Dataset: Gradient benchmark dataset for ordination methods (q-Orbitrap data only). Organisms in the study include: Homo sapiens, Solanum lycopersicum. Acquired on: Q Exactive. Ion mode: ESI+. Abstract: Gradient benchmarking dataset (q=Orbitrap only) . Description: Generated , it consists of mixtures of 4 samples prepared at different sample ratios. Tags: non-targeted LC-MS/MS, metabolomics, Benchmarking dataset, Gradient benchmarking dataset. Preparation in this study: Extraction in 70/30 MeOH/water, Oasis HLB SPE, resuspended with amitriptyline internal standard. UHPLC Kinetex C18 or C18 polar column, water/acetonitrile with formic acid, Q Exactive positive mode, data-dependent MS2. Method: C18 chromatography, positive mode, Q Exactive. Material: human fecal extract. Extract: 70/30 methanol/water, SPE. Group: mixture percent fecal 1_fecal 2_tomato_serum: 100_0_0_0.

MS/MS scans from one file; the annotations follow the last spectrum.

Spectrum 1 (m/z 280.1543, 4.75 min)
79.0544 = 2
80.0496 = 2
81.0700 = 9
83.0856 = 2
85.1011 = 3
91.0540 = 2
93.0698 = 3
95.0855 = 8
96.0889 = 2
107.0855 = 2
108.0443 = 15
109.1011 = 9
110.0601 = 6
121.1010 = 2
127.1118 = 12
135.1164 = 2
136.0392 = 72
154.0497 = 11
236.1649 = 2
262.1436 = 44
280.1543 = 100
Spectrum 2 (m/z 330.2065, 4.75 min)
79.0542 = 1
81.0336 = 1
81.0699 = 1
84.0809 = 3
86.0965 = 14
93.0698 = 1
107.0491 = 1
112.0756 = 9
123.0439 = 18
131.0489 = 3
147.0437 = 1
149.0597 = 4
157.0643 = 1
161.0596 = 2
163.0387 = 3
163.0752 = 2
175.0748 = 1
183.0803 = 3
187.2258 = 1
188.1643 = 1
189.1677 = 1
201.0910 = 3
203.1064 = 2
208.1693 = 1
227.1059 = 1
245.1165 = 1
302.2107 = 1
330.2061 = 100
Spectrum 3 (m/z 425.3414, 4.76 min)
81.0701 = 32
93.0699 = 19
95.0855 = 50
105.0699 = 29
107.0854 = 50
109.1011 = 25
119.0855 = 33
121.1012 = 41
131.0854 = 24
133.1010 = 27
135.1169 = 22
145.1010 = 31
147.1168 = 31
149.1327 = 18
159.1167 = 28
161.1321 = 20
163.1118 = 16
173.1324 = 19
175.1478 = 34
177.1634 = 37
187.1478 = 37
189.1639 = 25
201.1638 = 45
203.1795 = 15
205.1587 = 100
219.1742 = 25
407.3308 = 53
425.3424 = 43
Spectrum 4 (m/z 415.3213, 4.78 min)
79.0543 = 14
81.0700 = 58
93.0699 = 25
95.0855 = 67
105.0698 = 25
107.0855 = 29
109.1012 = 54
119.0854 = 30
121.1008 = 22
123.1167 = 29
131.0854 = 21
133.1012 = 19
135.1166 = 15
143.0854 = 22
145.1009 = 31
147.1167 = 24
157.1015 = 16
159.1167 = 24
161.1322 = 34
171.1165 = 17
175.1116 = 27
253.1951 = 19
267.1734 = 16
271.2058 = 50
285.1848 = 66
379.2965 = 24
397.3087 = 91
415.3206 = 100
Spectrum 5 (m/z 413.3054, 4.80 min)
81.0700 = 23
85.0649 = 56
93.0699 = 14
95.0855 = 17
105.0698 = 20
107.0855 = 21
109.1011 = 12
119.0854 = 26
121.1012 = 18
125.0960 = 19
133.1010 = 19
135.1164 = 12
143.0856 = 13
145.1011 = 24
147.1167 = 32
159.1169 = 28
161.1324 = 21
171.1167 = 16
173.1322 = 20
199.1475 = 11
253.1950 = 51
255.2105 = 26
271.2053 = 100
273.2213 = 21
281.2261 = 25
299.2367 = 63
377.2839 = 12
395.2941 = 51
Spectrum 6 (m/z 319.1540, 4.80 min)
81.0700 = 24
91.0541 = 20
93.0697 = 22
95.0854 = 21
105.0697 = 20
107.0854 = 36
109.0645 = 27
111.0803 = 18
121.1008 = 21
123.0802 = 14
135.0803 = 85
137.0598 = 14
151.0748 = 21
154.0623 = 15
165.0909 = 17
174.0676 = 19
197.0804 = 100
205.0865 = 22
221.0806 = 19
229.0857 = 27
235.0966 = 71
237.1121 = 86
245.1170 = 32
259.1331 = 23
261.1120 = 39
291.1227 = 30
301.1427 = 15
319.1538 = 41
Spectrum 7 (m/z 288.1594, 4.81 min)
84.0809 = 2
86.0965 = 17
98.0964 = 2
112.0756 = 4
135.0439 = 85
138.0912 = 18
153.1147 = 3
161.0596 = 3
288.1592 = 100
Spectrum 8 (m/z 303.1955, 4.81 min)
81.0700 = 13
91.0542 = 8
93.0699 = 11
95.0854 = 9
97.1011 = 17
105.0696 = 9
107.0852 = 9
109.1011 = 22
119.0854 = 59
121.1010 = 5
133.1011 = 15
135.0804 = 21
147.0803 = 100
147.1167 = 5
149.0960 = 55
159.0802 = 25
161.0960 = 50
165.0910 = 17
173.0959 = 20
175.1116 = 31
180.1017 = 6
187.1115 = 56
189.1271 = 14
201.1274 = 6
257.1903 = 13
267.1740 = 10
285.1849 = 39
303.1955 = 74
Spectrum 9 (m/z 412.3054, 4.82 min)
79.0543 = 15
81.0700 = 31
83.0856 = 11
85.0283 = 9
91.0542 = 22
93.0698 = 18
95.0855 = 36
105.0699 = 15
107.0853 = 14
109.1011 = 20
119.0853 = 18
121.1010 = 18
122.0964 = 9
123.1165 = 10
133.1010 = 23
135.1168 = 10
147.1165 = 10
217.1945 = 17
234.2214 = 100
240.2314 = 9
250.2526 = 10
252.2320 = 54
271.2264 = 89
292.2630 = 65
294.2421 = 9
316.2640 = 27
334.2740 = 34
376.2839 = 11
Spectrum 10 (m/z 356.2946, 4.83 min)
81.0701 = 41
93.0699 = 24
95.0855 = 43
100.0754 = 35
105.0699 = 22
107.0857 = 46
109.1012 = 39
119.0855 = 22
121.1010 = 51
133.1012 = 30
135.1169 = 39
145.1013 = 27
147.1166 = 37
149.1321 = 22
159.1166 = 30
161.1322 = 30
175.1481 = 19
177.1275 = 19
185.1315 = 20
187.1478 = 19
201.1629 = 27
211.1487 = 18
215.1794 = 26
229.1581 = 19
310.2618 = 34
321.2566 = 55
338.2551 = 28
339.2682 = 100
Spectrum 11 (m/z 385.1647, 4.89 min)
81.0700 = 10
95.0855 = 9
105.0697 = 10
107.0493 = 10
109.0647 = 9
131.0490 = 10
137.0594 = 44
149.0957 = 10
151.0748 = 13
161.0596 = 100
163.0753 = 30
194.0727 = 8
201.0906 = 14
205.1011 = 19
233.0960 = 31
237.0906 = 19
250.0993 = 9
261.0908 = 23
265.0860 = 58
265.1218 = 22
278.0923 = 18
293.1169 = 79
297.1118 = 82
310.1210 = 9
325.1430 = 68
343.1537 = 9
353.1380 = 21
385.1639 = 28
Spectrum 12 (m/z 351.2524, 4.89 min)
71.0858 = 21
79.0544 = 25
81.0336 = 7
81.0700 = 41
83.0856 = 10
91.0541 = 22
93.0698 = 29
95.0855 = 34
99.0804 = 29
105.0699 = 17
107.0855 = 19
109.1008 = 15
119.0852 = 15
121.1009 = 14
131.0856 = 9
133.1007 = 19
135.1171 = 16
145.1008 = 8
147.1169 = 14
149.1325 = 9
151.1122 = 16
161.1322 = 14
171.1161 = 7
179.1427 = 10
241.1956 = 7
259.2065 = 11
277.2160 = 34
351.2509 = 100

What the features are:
1 (280.1543): The ion is C15H22NO4+.
Fragment ions: 81.0700: C6H9+ | 93.0698: C7H9+ | 95.0855: C7H11+ | 108.0443: C6H6NO+ | 109.1011: C8H13+ | 110.0601: C6H8NO+ | 127.1118: C8H15O+ | 136.0392: C7H6NO2+ | 154.0497: C7H8NO3+ | 262.1436: C15H20NO3+ | 280.1543: precursor
2 (330.2065): C20H28NO3+; most likely C20H27NO3 as [M+H]+. No structure assigned. Likely class: Piperidines.
Possible structures for C20H27NO3 [M+H]+ (probability): O=C(C=CC=CCCCCc1ccc(O)c(O)c1)N1CCCCC1 (in silico) 0.18 | not listed 0.82
Fragment ions: 79.0542: C6H7+ | 81.0336: C5H5O+ | 81.0699: C6H9+ | 84.0809: C5H10N+ | 86.0965: C5H12N+ | 93.0698: C7H9+ | 107.0491: C7H7O+ | 112.0756: C6H10NO+ | 123.0439: C7H7O2+ | 131.0489: C9H7O+ | 147.0437: C9H7O2+ | 149.0597: C9H9O2+ | 157.0643: C11H9O+ | 161.0596: C10H9O2+ | 163.0387: C9H7O3+ | 163.0752: C10H11O2+ | 175.0748: C11H11O2+ | 183.0803: C13H11O+ | 188.1643: C10H22NO2+ | 201.0910: C13H13O2+ | 203.1064: C13H15O2+ | 208.1693: C13H22NO+ | 227.1059: C15H15O2+ | 245.1165: C15H17O3+ | 302.2107: C19H28NO2+ | 330.2061: precursor
3 (425.3414): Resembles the [M+H]+ spectrum of a known compound (CC(=CCCC(C)C1CCC2(C)C3=CCC4C(C)(C)C(=O)CCC4(C)C3CCC12C)C(=O)O, m/z 455.3520); the precursor differs by -CH2O. That gives C29H44O2 ([M+H]+). The scaffold is a hypothesis.
Fragment ions: 81.0701: C6H9+ | 93.0699: C7H9+ | 95.0855: C7H11+ | 105.0699: C8H9+ | 107.0854: C8H11+ | 109.1011: C8H13+ | 119.0855: C9H11+ | 131.0854: C10H11+ | 145.1010: C11H13+ | 147.1168: C11H15+ | 149.1327: C11H17+ | 159.1167: C12H15+ | 161.1321: C12H17+ | 173.1324: C13H17+ | 175.1478: C13H19+ | 177.1634: C13H21+ | 187.1478: C14H19+ | 189.1639: C14H21+ | 201.1638: C15H21+ | 203.1795: C15H23+ | 205.1587: C14H21O+ | 219.1742: C15H23O+ | 407.3308: C29H43O+ | 425.3424: precursor
4 (415.3213): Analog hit: 7-Oxocholesterol | CC(C)CCCC(C)C1CCC2C3C(=O)C=C4CC(O)CCC4(C)C3CCC12C | [M+H]+ | delta +13.9793 | +O -H2. That gives C27H42O3 ([M+H]+). The link is tentative.
Fragment ions: 81.0700: C6H9+ | 93.0699: C7H9+ | 95.0855: C7H11+ | 105.0698: C8H9+ | 107.0855: C8H11+ | 109.1012: C8H13+ | 119.0854: C9H11+ | 131.0854: C10H11+ | 145.1009: C11H13+ | 147.1167: C11H15+ | 157.1015: C12H13+ | 159.1167: C12H15+ | 171.1165: C13H15+ | 175.1116: C12H15O+ | 253.1951: C19H25+ | 271.2058: C19H27O+ | 285.1848: C19H25O2+ | 397.3087: C27H41O2+ | 415.3206: precursor
5 (413.3054): The ion is C27H41O3+. Likely class: Steroids and steroid derivatives.
Possible structures (probability): CC1CCC2(OC1)OC1CC3C4CC(O)C5CC(O)CCC5(C)C4CCC3(C)C1C2(C)O as [M+H-2H2O]+ 0.08 | CC1COC23OC4CC5C6CCC7CC(=O)CCC7(C)C6CCC5(C)C4C2(C)C3C1 as [M+H]+ 0.07 | not listed 0.85
Fragment ions: 81.0700: C6H9+ | 85.0649: C5H9O+ | 93.0699: C7H9+ | 95.0855: C7H11+ | 105.0698: C8H9+ | 107.0855: C8H11+ | 109.1011: C8H13+ | 119.0854: C9H11+ | 125.0960: C8H13O+ | 143.0856: C11H11+ | 145.1011: C11H13+ | 147.1167: C11H15+ | 159.1169: C12H15+ | 161.1324: C12H17+ | 171.1167: C13H15+ | 173.1322: C13H17+ | 199.1475: C15H19+ | 253.1950: C19H25+ | 255.2105: C19H27+ | 271.2053: C19H27O+ | 273.2213: C19H29O+ | 281.2261: C21H29+ | 299.2367: C21H31O+ | 377.2839: C27H37O+ | 395.2941: C27H39O2+
6 (319.1540): C18H23O5+; most likely C18H22O5 as [M+H]+. No structure assigned.
Fragment ions: 81.0700: C6H9+ | 91.0541: C7H7+ | 93.0697: C7H9+ | 95.0854: C7H11+ | 105.0697: C8H9+ | 107.0854: C8H11+ | 109.0645: C7H9O+ | 111.0803: C7H11O+ | 123.0802: C8H11O+ | 135.0803: C9H11O+ | 137.0598: C8H9O2+ | 151.0748: C9H11O2+ | 154.0623: C8H10O3+• | 165.0909: C10H13O2+ | 174.0676: C11H10O2+• | 197.0804: C10H13O4+ | 205.0865: C12H13O3+ | 221.0806: C12H13O4+ | 229.0857: C14H13O3+ | 235.0966: C13H15O4+ | 237.1121: C13H17O4+ | 245.1170: C15H17O3+ | 259.1331: C16H19O3+ | 261.1120: C15H17O4+ | 291.1227: C16H19O5+ | 301.1427: C18H21O4+ | 319.1538: precursor
7 (288.1594): C17H22NO3+; most likely C17H21NO3 as [M+H]+. No structure assigned. Likely class: Benzodioxoles.
Possible structures for C17H21NO3 [M+H]+ (probability): Piperanine, O=C(C=CCCc1ccc2c(c1)OCO2)N1CCCCC1 0.30 | not listed 0.70
Fragment ions: 86.0965: C5H12N+ | 112.0756: C6H10NO+ | 135.0439: C8H7O2+ | 138.0912: C8H12NO+ | 161.0596: C10H9O2+ | 288.1592: precursor
8 (303.1955): The ion is C19H27O3+.
Fragment ions: 81.0700: C6H9+ | 91.0542: C7H7+ | 93.0699: C7H9+ | 95.0854: C7H11+ | 97.1011: C7H13+ | 105.0696: C8H9+ | 107.0852: C8H11+ | 109.1011: C8H13+ | 119.0854: C9H11+ | 135.0804: C9H11O+ | 147.0803: C10H11O+ | 147.1167: C11H15+ | 149.0960: C10H13O+ | 159.0802: C11H11O+ | 161.0960: C11H13O+ | 165.0910: C10H13O2+ | 173.0959: C12H13O+ | 175.1116: C12H15O+ | 187.1115: C13H15O+ | 189.1271: C13H17O+ | 201.1274: C14H17O+ | 257.1903: C18H25O+ | 267.1740: C19H23O+ | 285.1849: C19H25O2+ | 303.1955: precursor
9 (412.3054): C23H42NO5+; most likely C23H41NO5 as [M+H]+. No structure assigned.
Possible structures for C23H41NO5 [M+H]+ (probability): CC(=O)NC(COC(C)=O)C(C=CCCCCCCCCCC(C)C)OC(C)=O 0.27 | [(E,2S,3R)-2-acetamido-3-acetyloxyheptadec-4-enyl] acetate, CCCCCCCCCCCCC=CC(OC(C)=O)C(COC(C)=O)NC(C)=O 0.04 | not listed 0.69
Fragment ions: 79.0543: C6H7+ | 81.0700: C6H9+ | 83.0856: C6H11+ | 85.0283: C4H5O2+ | 91.0542: C7H7+ | 93.0698: C7H9+ | 95.0855: C7H11+ | 105.0699: C8H9+ | 107.0853: C8H11+ | 109.1011: C8H13+ | 119.0853: C9H11+ | 122.0964: C8H12N+ | 147.1165: C11H15+ | 217.1945: C16H25+ | 234.2214: C16H28N+ | 240.2314: C15H30NO+ | 250.2526: C17H32N+ | 252.2320: C16H30NO+ | 271.2264: C16H31O3+ | 292.2630: C19H34NO+ | 294.2421: C18H32NO2+ | 316.2640: C21H34NO+ | 334.2740: C21H36NO2+ | 376.2839: C23H38NO3+
10 (356.2946): No annotation.
11 (385.1647): The ion is C22H25O6+.
Fragment ions: 81.0700: C6H9+ | 95.0855: C7H11+ | 105.0697: C8H9+ | 107.0493: C7H7O+ | 109.0647: C7H9O+ | 131.0490: C9H7O+ | 137.0594: C8H9O2+ | 149.0957: C10H13O+ | 151.0748: C9H11O2+ | 161.0596: C10H9O2+ | 163.0753: C10H11O2+ | 201.0906: C13H13O2+ | 205.1011: C16H13+ | 233.0960: C17H13O+ | 237.0906: C16H13O2+ | 265.0860: C17H13O3+ | 265.1218: C18H17O2+ | 293.1169: C19H17O3+ | 297.1118: C18H17O4+ | 325.1430: C20H21O4+ | 343.1537: C20H23O5+ | 353.1380: C21H21O5+ | 385.1639: precursor
12 (351.2524): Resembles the [M+H]+ spectrum of FA 18:3;O (m/z 295.2268); the precursor differs by +C3H4O. Ion C21H35O4+, neutral C21H34O4. The link is tentative.
Fragment ions: 71.0858: C5H11+ | 79.0544: C6H7+ | 81.0336: C5H5O+ | 81.0700: C6H9+ | 83.0856: C6H11+ | 91.0541: C7H7+ | 93.0698: C7H9+ | 95.0855: C7H11+ | 99.0804: C6H11O+ | 105.0699: C8H9+ | 107.0855: C8H11+ | 109.1008: C8H13+ | 119.0852: C9H11+ | 131.0856: C10H11+ | 145.1008: C11H13+ | 147.1169: C11H15+ | 149.1325: C11H17+ | 151.1122: C10H15O+ | 161.1322: C12H17+ | 171.1161: C13H15+ | 179.1427: C12H19O+ | 277.2160: C18H29O2+ | 351.2509: precursor
